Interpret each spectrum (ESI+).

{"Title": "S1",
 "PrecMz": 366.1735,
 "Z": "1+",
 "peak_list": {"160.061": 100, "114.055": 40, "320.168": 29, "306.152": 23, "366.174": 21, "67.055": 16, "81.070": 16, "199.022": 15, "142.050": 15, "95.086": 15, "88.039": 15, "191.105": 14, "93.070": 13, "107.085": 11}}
Ion C19H28NO4S+, likely [M+H]+ of C19H27NO4S; structure open. Eluted at 3.6 min.
Assigned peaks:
- m/z 67.055 C5H7+
- m/z 81.070 C6H9+
- m/z 88.039 C3H6NO2+
- m/z 93.070 C7H9+
- m/z 95.086 C7H11+
- m/z 107.085 C8H11+
- m/z 114.055 C5H8NO2+
- m/z 142.050 C6H8NO3+
- m/z 160.061 C6H10NO4+
- m/z 199.022 C12H7OS+ (C7H21NO3 lost)
- m/z 306.152 C17H24NO2S+ (C2H4O2 lost)
- m/z 320.168 C18H26NO2S+ (CH2O2 lost)
- m/z 366.174 precursor

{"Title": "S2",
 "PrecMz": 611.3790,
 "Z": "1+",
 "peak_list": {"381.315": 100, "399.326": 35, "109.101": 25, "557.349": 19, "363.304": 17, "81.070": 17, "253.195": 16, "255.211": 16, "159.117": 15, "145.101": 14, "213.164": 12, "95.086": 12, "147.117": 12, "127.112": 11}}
The ion is C33H55O10+. Class: Steroids and steroid derivatives. Eluted at 4.0 min.
Assigned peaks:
- m/z 81.070 C6H9+
- m/z 95.086 C7H11+
- m/z 109.101 C8H13+
- m/z 127.112 C8H15O+
- m/z 145.101 C11H13+
- m/z 147.117 C11H15+
- m/z 159.117 C12H15+
- m/z 213.164 C16H21+
- m/z 253.195 C19H25+
- m/z 255.211 C19H27+
- m/z 381.315 C27H41O+
- m/z 399.326 C27H43O2+
- m/z 557.349 C33H49O7+ (3 H2O lost)

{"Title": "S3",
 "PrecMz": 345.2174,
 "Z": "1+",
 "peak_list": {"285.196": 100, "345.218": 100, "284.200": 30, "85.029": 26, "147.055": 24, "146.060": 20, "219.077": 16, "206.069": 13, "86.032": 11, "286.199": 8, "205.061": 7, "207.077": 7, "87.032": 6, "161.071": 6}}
The ion is C20H29N2O3+. Eluted at 4.4 min.
Assigned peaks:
- m/z 85.029 C4H5O2+
- m/z 146.060 C9H8NO+ (C11H21NO2 lost)
- m/z 147.055 C8H7N2O+ (C12H22O2 lost)
- m/z 161.071 C9H9N2O+ (C11H20O2 lost)
- m/z 205.061 C10H9N2O3+ (C10H20 lost)
- m/z 206.069 C10H10N2O3+•
- m/z 207.077 C10H11N2O3+ (C10H18 lost)
- m/z 219.077 C11H11N2O3+ (C9H18 lost)
- m/z 284.200 C19H26NO+ (CH3NO2 lost)
- m/z 285.196 C18H25N2O+ (C2H4O2 lost)
- m/z 345.218 precursor

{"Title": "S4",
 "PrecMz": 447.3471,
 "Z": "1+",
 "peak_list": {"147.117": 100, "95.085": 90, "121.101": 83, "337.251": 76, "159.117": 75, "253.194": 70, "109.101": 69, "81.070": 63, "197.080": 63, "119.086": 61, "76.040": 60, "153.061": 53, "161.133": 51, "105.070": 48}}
The ion is C28H47O4+. Eluted at 4.6 min.
Assigned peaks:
- m/z 81.070 C6H9+
- m/z 95.085 C7H11+
- m/z 105.070 C8H9+
- m/z 109.101 C8H13+
- m/z 119.086 C9H11+
- m/z 121.101 C9H13+
- m/z 147.117 C11H15+
- m/z 159.117 C12H15+
- m/z 161.133 C12H17+
- m/z 197.080 C10H13O4+

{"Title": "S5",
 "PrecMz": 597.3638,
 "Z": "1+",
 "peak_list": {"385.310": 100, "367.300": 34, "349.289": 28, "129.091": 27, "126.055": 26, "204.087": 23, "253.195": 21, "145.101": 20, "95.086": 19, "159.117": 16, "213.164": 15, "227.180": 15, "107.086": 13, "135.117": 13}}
The ion is C32H53O10+. Class: Steroids and steroid derivatives. Eluted at 3.8 min.
Assigned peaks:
- m/z 95.086 C7H11+
- m/z 107.086 C8H11+
- m/z 129.091 C7H13O2+
- m/z 135.117 C10H15+
- m/z 145.101 C11H13+
- m/z 159.117 C12H15+
- m/z 213.164 C16H21+
- m/z 227.180 C17H23+
- m/z 253.195 C19H25+
- m/z 367.300 C26H39O+
- m/z 385.310 C26H41O2+

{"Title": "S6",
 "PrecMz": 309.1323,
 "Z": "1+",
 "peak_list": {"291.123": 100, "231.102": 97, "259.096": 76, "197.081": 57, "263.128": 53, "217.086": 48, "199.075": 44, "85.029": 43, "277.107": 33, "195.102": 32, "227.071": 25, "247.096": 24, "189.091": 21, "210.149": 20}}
Ion C16H21O6+, likely [M+H]+ of C16H20O6; structure open. Class: Prenol lipids. Eluted at 3.9 min.
Structure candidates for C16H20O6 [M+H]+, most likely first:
- COC1=C(OC)C(=O)C(CCC2(C)CCC(=O)O2)=C(C)C1=O (0.30)
- COC1=C(OC)C(=O)C(CC=C(C)CCC(=O)O)=C(C)C1=O (0.17)
- COCC12C(=O)C(OC)=CC(=O)C1CC=C(C)C2CC(=O)O (0.09)
- C=CCC1=C(C(C)(C)CC(=O)O)C(=O)C(OC)=C(OC)C1=O (0.04)
- something else (0.40)
Assigned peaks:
- m/z 85.029 C4H5O2+
- m/z 189.091 C12H13O2+ (C4H8O4 lost)
- m/z 195.102 C11H15O3+ (C5H6O3 lost)
- m/z 197.081 C10H13O4+ (C6H8O2 lost)
- m/z 199.075 C13H11O2+ (C3H10O4 lost)
- m/z 217.086 C13H13O3+ (C3H8O3 lost)
- m/z 227.071 C14H11O3+ (C2H10O3 lost)
- m/z 231.102 C14H15O3+ (C2H6O3 lost)
- m/z 247.096 C14H15O4+ (C2H6O2 lost)
- m/z 259.096 C15H15O4+ (CH6O2 lost)
- m/z 263.128 C15H19O4+ (CH2O2 lost)
- m/z 277.107 C15H17O5+ (CH4O lost)
- m/z 291.123 C16H19O5+ (H2O lost)

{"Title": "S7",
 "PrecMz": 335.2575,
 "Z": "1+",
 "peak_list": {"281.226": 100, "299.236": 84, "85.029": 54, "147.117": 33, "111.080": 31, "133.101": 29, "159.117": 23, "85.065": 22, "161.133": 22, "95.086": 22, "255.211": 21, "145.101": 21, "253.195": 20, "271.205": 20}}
The ion is C21H35O3+. Class: Steroids and steroid derivatives. Eluted at 3.7 min.
Assigned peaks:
- m/z 85.029 C4H5O2+
- m/z 85.065 C5H9O+
- m/z 95.086 C7H11+
- m/z 111.080 C7H11O+
- m/z 133.101 C10H13+
- m/z 145.101 C11H13+ (C10H22O3 lost)
- m/z 147.117 C11H15+ (C10H20O3 lost)
- m/z 159.117 C12H15+ (C9H20O3 lost)
- m/z 161.133 C12H17+ (C9H18O3 lost)
- m/z 253.195 C19H25+ (C2H10O3 lost)
- m/z 255.211 C19H27+ (C2H8O3 lost)
- m/z 271.205 C19H27O+ (C2H8O2 lost)
- m/z 281.226 C21H29+ (3 H2O lost)
- m/z 299.236 C21H31O+ (2 H2O lost)

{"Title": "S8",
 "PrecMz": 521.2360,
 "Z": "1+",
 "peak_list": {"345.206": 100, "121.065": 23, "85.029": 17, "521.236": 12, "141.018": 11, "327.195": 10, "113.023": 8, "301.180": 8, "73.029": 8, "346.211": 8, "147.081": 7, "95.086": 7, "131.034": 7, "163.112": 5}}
Ion C27H37O10+, likely [M+H]+ of C27H36O10; structure open. Class: Steroids and steroid derivatives. Eluted at 3.2 min.
Structure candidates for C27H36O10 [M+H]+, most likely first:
- CC12CCC(=O)C=C1CCC1C2C(=O)CC2(C)C(C(=O)COC3OC(C(=O)O)C(O)C(O)C3O)CCC12 (in silico) (0.09)
- CC12CCC(=O)C=C1C(=O)CC1C2CCC2(C)C(C(=O)COC3OC(C(=O)O)C(O)C(O)C3O)CCC12 (0.03)
- CC12CCC(=O)C=C1CCC1C2C(=O)CC2(C)C(C(=O)COC(=O)C(O)C(O)C(O)C(O)C=O)CCC12 (in silico) (0.03)
- something else (0.85)
Assigned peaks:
- m/z 73.029 C3H5O2+
- m/z 85.029 C4H5O2+
- m/z 95.086 C7H11+
- m/z 113.023 C5H5O3+
- m/z 121.065 C8H9O+
- m/z 131.034 C5H7O4+
- m/z 141.018 C6H5O4+
- m/z 147.081 C10H11O+
- m/z 163.112 C11H15O+
- m/z 301.180 C19H25O3+
- m/z 327.195 C21H27O3+ (C6H10O7 lost)
- m/z 345.206 C21H29O4+ (C6H8O6 lost)
- m/z 521.236 precursor

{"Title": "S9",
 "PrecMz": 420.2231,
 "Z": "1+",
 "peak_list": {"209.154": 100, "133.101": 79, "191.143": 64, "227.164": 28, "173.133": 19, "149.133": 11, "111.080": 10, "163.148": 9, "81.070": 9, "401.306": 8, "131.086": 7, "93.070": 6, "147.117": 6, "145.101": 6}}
Ion C19H34NO9+, likely [M+NH4]+ of C19H30O9; structure open. Eluted at 3.5 min.
Assigned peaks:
- m/z 81.070 C6H9+
- m/z 93.070 C7H9+
- m/z 111.080 C7H11O+
- m/z 131.086 C10H11+
- m/z 133.101 C10H13+
- m/z 145.101 C11H13+
- m/z 147.117 C11H15+
- m/z 149.133 C11H17+
- m/z 163.148 C12H19+
- m/z 173.133 C13H17+
- m/z 191.143 C13H19O+
- m/z 209.154 C13H21O2+
- m/z 227.164 C13H23O3+ (C6H11NO6 lost)

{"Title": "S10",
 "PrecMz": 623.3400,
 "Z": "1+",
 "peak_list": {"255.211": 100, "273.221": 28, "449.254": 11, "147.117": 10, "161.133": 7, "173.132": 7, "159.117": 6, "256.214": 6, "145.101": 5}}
Ion C33H51O11+, likely [M+H]+ of C33H50O11; structure open. Class: Steroids and steroid derivatives. Eluted at 4.7 min.
Structure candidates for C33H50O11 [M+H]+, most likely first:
- CC1C2C(CC3C4CCC5CC(OC6OC(C(=O)O)C(O)C(O)C6O)CCC5(C)C4CCC32C)OC12CCC(C(=O)O)CO2 (in silico) (0.14)
- something else (0.86)
Assigned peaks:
- m/z 145.101 C11H13+
- m/z 147.117 C11H15+
- m/z 159.117 C12H15+
- m/z 161.133 C12H17+
- m/z 173.132 C13H17+
- m/z 255.211 C19H27+
- m/z 273.221 C19H29O+
- m/z 449.254 C25H37O7+ (C8H14O4 lost)

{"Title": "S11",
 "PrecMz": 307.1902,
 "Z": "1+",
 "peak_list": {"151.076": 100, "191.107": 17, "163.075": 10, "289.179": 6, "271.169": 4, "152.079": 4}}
Level 3: related to the [M+H]+ ion of 5'-Carboxy-alpha-chromanol, Cc1c(C)c2c(c(C)c1O)CCC(C)(CCCC(C)C(=O)O)O2, with -CH2 (-14.0157 Da). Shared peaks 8, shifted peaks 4. Ion C18H27O4+, neutral C18H26O4. Suggests one CH2 fewer (demethylated form or lower homolog). The formula is firmer than the structure. Eluted at 3.6 min.
Assigned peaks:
- m/z 151.076 C9H11O2+ (C9H16O2 lost)
- m/z 289.179 C18H25O3+ (H2O lost)

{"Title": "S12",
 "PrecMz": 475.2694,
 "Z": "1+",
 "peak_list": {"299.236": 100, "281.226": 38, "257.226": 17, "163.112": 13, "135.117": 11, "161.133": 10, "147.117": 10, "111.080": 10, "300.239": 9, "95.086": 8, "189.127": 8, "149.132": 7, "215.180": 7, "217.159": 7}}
Precursor ion composition C27H39O7+; no structure assigned. Eluted at 4.0 min.
Assigned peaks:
- m/z 95.086 C7H11+
- m/z 111.080 C7H11O+
- m/z 135.117 C10H15+
- m/z 147.117 C11H15+
- m/z 149.132 C11H17+
- m/z 161.133 C12H17+
- m/z 163.112 C11H15O+
- m/z 189.127 C13H17O+
- m/z 215.180 C16H23+
- m/z 217.159 C15H21O+
- m/z 257.226 C19H29+
- m/z 281.226 C21H29+ (C6H10O7 lost)
- m/z 299.236 C21H31O+ (C6H8O6 lost)

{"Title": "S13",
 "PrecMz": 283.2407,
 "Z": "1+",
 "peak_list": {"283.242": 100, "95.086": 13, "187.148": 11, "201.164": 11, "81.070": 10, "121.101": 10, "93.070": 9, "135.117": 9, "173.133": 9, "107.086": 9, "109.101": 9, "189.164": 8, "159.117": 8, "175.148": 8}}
The ion is C21H31+. Eluted at 4.3 min.
Structure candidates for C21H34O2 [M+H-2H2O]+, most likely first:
- C=CC1CCC2C3C(O)CC4CC(O)CCC4(C)C3CCC12C (0.13)
- C=CC1CCC2C3CCC4CC(O)CCC4(C)C3CC(O)C12C (0.09)
- something else (0.78)
Assigned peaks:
- m/z 81.070 C6H9+
- m/z 93.070 C7H9+ (C14H22 lost)
- m/z 95.086 C7H11+ (C14H20 lost)
- m/z 107.086 C8H11+ (C13H20 lost)
- m/z 109.101 C8H13+ (C13H18 lost)
- m/z 121.101 C9H13+ (C12H18 lost)
- m/z 135.117 C10H15+ (C11H16 lost)
- m/z 159.117 C12H15+ (C9H16 lost)
- m/z 173.133 C13H17+ (C8H14 lost)
- m/z 175.148 C13H19+ (C8H12 lost)
- m/z 187.148 C14H19+ (C7H12 lost)
- m/z 189.164 C14H21+ (C7H10 lost)
- m/z 201.164 C15H21+ (C6H10 lost)
- m/z 283.242 precursor

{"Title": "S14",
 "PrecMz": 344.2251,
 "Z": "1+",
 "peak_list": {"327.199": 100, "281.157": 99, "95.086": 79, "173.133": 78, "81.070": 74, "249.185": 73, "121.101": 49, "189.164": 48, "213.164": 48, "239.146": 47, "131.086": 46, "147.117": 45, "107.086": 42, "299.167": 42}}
Level 4: C18H34NO3S+. Eluted at 3.8 min.
Assigned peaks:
- m/z 81.070 C6H9+
- m/z 95.086 C7H11+
- m/z 107.086 C8H11+
- m/z 121.101 C9H13+
- m/z 131.086 C10H11+
- m/z 147.117 C11H15+ (C7H19NO3S lost)
- m/z 173.133 C13H17+ (C5H17NO3S lost)
- m/z 189.164 C14H21+ (C4H13NO3S lost)
- m/z 213.164 C16H21+ (C2H13NO3S lost)
- m/z 239.146 C14H23OS+ (C4H11NO2 lost)
- m/z 249.185 C16H25O2+ (C2H9NOS lost)
- m/z 281.157 C16H25O2S+ (C2H9NO lost)
- m/z 299.167 C16H27O3S+ (C2H7N lost)
- m/z 327.199 C18H31O3S+ (NH3 lost)

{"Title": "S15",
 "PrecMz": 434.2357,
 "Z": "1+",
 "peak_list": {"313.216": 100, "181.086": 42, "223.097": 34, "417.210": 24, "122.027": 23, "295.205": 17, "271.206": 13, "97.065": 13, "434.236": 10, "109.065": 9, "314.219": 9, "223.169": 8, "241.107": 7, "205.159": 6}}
The ion is C24H36NO4S+. Class: Steroids and steroid derivatives. Eluted at 3.2 min.
Assigned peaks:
- m/z 97.065 C6H9O+
- m/z 109.065 C7H9O+
- m/z 122.027 C3H8NO2S+
- m/z 181.086 C10H13O3+
- m/z 205.159 C14H21O+
- m/z 223.097 C12H15O4+
- m/z 223.169 C14H23O2+
- m/z 271.206 C19H27O+ (C5H9NO3S lost)
- m/z 295.205 C21H27O+ (C3H9NO3S lost)
- m/z 313.216 C21H29O2+ (C3H7NO2S lost)
- m/z 417.210 C24H33O4S+ (NH3 lost)
- m/z 434.236 precursor

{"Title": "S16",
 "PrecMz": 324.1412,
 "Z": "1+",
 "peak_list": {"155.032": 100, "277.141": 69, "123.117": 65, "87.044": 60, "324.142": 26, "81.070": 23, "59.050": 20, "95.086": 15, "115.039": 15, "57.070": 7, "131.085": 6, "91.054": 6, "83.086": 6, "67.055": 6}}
Ion C14H23NNaO6+, likely [M+Na]+ of C14H23NO6; structure open. Class: Fatty Acyls. Eluted at 4.9 min.
Assigned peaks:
- m/z 57.070 C4H9+
- m/z 59.050 C3H7O+
- m/z 67.055 C5H7+
- m/z 81.070 C6H9+
- m/z 83.086 C6H11+
- m/z 87.044 C4H7O2+
- m/z 91.054 C7H7+
- m/z 95.086 C7H11+
- m/z 115.039 C5H7O3+
- m/z 123.117 C9H15+
- m/z 131.085 C10H11+ (C4H12NNaO6 lost)
- m/z 155.032 C5H8NaO4+ (C9H15NO2 lost)
- m/z 324.142 precursor

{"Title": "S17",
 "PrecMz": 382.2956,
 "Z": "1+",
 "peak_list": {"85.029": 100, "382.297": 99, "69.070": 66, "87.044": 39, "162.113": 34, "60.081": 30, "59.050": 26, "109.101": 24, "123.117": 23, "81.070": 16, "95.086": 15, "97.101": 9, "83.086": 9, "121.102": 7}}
The ion is C22H40NO4+. Eluted at 4.8 min.
Assigned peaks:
- m/z 59.050 C3H7O+
- m/z 60.081 C3H10N+
- m/z 69.070 C5H9+
- m/z 81.070 C6H9+
- m/z 83.086 C6H11+
- m/z 85.029 C4H5O2+
- m/z 87.044 C4H7O2+
- m/z 95.086 C7H11+
- m/z 97.101 C7H13+
- m/z 109.101 C8H13+
- m/z 121.102 C9H13+
- m/z 123.117 C9H15+
- m/z 162.113 C7H16NO3+
- m/z 382.297 precursor

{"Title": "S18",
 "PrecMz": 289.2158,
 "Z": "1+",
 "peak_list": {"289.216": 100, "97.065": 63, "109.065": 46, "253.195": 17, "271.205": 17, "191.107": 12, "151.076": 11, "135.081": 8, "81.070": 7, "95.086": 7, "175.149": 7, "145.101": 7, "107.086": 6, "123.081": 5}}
Level 3: C19H28O2 | [M+H]+ | Testosterone or isomer | CC12CCC(=O)C=C1CCC1C2CCC2(C)C(O)CCC12. (Steroids and steroid derivatives). Eluted at 3.7 min.
Assigned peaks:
- m/z 81.070 C6H9+
- m/z 95.086 C7H11+ (C12H18O2 lost)
- m/z 97.065 C6H9O+ (C13H20O lost)
- m/z 107.086 C8H11+ (C11H18O2 lost)
- m/z 109.065 C7H9O+ (C12H20O lost)
- m/z 123.081 C8H11O+ (C11H18O lost)
- m/z 145.101 C11H13+ (C8H16O2 lost)
- m/z 175.149 C13H19+ (C6H10O2 lost)
- m/z 253.195 C19H25+ (2 H2O lost)
- m/z 271.205 C19H27O+ (H2O lost)
- m/z 289.216 precursor

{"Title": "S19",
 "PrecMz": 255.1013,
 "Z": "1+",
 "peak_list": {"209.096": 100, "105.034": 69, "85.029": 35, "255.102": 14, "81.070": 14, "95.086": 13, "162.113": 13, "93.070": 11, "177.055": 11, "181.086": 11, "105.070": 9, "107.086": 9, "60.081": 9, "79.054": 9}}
The ion is C16H15O3+. Class: Benzene and substituted derivatives. May be an in-source fragment. Eluted at 3.4 min.
Assigned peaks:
- m/z 79.054 C6H7+ (C10H8O3 lost)
- m/z 81.070 C6H9+ (C10H6O3 lost)
- m/z 85.029 C4H5O2+ (C12H10O lost)
- m/z 93.070 C7H9+ (C9H6O3 lost)
- m/z 105.034 C7H5O+ (C9H10O2 lost)
- m/z 105.070 C8H9+ (C8H6O3 lost)
- m/z 107.086 C8H11+ (C8H4O3 lost)
- m/z 177.055 C10H9O3+ (C6H6 lost)
- m/z 209.096 C15H13O+ (CH2O2 lost)
- m/z 255.102 precursor

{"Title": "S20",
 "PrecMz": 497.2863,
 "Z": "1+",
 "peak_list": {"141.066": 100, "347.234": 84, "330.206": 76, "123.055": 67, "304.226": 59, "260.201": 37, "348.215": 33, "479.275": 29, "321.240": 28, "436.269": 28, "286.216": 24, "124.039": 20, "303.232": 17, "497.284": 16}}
The ion is C25H41N2O8+. Eluted at 4.0 min.
Assigned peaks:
- m/z 123.055 C6H7N2O+
- m/z 124.039 C6H6NO2+
- m/z 141.066 C6H9N2O2+
- m/z 260.201 C17H26NO+
- m/z 286.216 C19H28NO+
- m/z 303.232 C20H31O2+ (C5H10N2O6 lost)
- m/z 304.226 C19H30NO2+ (C6H11NO6 lost)
- m/z 321.240 C15H33N2O5+ (C10H8O3 lost)
- m/z 330.206 C20H28NO3+ (C5H13NO5 lost)
- m/z 347.234 C20H31N2O3+ (C5H10O5 lost)
- m/z 436.269 C24H38NO6+ (CH3NO2 lost)
- m/z 479.275 C25H39N2O7+ (H2O lost)
- m/z 497.284 precursor

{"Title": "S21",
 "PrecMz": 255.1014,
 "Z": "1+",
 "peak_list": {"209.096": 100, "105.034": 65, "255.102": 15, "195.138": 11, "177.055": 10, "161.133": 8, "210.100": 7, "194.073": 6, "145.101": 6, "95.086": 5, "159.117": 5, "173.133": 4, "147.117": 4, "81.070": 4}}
The ion is C16H15O3+. Class: Benzene and substituted derivatives. Eluted at 4.2 min.
Assigned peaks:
- m/z 81.070 C6H9+ (C10H6O3 lost)
- m/z 105.034 C7H5O+ (C9H10O2 lost)
- m/z 177.055 C10H9O3+ (C6H6 lost)
- m/z 209.096 C15H13O+ (CH2O2 lost)
- m/z 255.102 precursor

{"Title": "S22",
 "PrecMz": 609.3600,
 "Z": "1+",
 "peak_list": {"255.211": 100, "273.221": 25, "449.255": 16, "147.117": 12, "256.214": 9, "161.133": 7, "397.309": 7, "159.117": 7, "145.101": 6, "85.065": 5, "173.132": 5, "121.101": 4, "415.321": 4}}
Ion C33H53O10+, likely [M+H]+ of C33H52O10; structure open. Class: Steroids and steroid derivatives. Eluted at 4.8 min.
Assigned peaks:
- m/z 85.065 C5H9O+
- m/z 121.101 C9H13+
- m/z 145.101 C11H13+
- m/z 147.117 C11H15+
- m/z 159.117 C12H15+
- m/z 161.133 C12H17+
- m/z 173.132 C13H17+
- m/z 255.211 C19H27+
- m/z 273.221 C19H29O+
- m/z 397.309 C27H41O2+
- m/z 415.321 C27H43O3+ (C6H10O7 lost)
- m/z 449.255 C25H37O7+ (C8H16O3 lost)

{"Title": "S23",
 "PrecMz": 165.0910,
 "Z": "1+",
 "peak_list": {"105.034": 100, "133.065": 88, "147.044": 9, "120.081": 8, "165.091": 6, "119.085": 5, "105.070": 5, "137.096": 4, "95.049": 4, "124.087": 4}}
The ion is C10H13O2+. Eluted at 5.3 min.
Assigned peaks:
- m/z 95.049 C6H7O+ (C4H6O lost)
- m/z 105.034 C7H5O+ (C3H8O lost)
- m/z 105.070 C8H9+ (C2H4O2 lost)
- m/z 119.085 C9H11+ (CH2O2 lost)
- m/z 133.065 C9H9O+ (CH4O lost)
- m/z 137.096 C9H13O+ (CO lost)
- m/z 165.091 precursor

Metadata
Source: Homo sapiens
Mass spectrometer: Q Exactive
Run details: material: urine; extract: methanol; clinical group: healthy; method: C18 positive ESI, Q Exactive
Dataset: Amerindians UrbanizationGradient
